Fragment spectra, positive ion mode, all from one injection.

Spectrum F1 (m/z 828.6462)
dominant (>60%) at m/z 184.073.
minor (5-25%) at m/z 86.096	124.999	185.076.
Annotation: Composition C47H91NO8P+; not identified further. Class: Glycerophospholipids. Estimated probability 1.00. Retention 5.3 min.
Annotated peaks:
86.096 C5H12N+

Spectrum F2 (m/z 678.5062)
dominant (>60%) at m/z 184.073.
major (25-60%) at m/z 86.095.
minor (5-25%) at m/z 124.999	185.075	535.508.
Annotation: phosphatidylcholine; PC 28:0; C36H72NO8P; [M+H]+. Sum composition; the individual chains are not resolved. Retention 5.0 min.
Annotated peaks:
535.508 C35H67O3+
86.095 C5H12N+

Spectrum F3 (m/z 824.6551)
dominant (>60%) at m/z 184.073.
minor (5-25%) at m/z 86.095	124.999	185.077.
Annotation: Level 3: PC O-40:4 | C48H90NO7P | [M+H]+. Only the total of carbons and double bonds is known. Retention 5.6 min.
Annotated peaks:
86.095 C5H12N+

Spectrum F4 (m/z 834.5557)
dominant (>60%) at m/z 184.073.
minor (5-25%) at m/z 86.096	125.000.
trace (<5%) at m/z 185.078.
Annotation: No confident match or formula. Retention 4.3 min.

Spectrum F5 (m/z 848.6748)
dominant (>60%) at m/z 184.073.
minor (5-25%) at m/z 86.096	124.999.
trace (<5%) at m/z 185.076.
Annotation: Unknown. Retention 5.2 min.

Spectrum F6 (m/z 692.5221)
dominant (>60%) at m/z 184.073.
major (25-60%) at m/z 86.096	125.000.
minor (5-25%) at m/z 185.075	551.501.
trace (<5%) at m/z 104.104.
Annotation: Composition C37H75NO8P+; not identified further. Class: Glycerophospholipids. Estimated probability 1.00. Retention 5.1 min.
Annotated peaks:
551.501 C35H67O4+
86.096 C5H12N+

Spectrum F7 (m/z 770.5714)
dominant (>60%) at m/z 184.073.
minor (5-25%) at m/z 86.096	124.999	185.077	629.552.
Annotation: Level 4: C43H81NO8P+. Retention 5.3 min.
Annotated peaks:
86.096 C5H12N+

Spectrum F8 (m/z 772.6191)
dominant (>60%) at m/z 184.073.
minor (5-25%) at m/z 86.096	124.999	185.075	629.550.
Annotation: Lipid: PC O-36:2 (C44H86NO7P, [M+H]+). Retention 4.1 min.
Annotated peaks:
629.550 C41H73O4+
86.096 C5H12N+

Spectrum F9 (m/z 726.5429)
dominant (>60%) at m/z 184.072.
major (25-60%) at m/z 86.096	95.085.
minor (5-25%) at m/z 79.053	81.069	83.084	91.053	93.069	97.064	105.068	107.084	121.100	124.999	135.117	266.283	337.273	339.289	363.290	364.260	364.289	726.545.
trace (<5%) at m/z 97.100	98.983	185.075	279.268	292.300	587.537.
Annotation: Ion formula probably C41H77NO7P+. Another ion of the same compound would help confirm this. Estimated probability 0.75. Retention 5.2 min.
Annotated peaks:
726.545 C41H77NO7P+ precursor
587.537 C39H71O3+
363.290 C26H37N+•
337.273 C21H37O3+
292.300 C20H38N+
279.268 C19H35O+
266.283 C18H36N+
121.100 C9H13+
107.084 C8H11+
105.068 C8H9+
98.983 H4O4P+
97.100 C7H13+
97.064 C6H9O+
95.085 C7H11+
93.069 C7H9+
91.053 C7H7+
86.096 C5H12N+
83.084 C6H11+
81.069 C6H9+
79.053 C6H7+

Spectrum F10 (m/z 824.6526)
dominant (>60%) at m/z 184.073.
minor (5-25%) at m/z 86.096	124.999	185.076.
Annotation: ether phosphatidylcholine; PC O-40:4; C48H90NO7P; [M+H]+. Only the total of carbons and double bonds is known. Retention 4.7 min.
Annotated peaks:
86.096 C5H12N+

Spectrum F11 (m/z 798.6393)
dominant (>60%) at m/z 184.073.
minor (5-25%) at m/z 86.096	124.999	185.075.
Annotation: Lipid: PC O-38:3 (C46H88NO7P, [M+H]+). Sum composition; the individual chains are not resolved. Retention 4.8 min.
Annotated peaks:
86.096 C5H12N+

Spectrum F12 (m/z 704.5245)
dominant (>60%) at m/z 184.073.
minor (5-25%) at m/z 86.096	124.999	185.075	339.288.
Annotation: [M+H]+ of PC 30:1, C38H74NO8P (rule-based lipid annotation). Retention 5.0 min.
Annotated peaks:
339.288 C21H39O3+
86.096 C5H12N+

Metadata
Source: Mus musculus
Instrument: maXis
Study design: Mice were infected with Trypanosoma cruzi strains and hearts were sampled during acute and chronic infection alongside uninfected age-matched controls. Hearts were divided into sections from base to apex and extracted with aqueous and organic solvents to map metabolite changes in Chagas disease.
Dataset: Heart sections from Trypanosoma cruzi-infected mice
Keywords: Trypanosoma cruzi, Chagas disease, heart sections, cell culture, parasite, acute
